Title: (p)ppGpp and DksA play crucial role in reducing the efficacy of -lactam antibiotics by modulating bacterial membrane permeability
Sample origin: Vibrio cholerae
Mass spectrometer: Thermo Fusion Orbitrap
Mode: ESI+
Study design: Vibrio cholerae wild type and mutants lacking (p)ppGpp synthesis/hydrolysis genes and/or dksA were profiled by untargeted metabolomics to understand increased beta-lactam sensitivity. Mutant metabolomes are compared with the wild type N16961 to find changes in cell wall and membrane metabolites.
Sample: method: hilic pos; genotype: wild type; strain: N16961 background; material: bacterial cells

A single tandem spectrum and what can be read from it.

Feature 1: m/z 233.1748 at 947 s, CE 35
56.064;8
57.034;100 C3H5O+ loss of C9H20O3
59.049;36 C3H7O+ loss of C9H18O3
63.969;8
151.838;8
217.875;8
Best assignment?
Ion formula C12H25O4+; adduct and structure open.
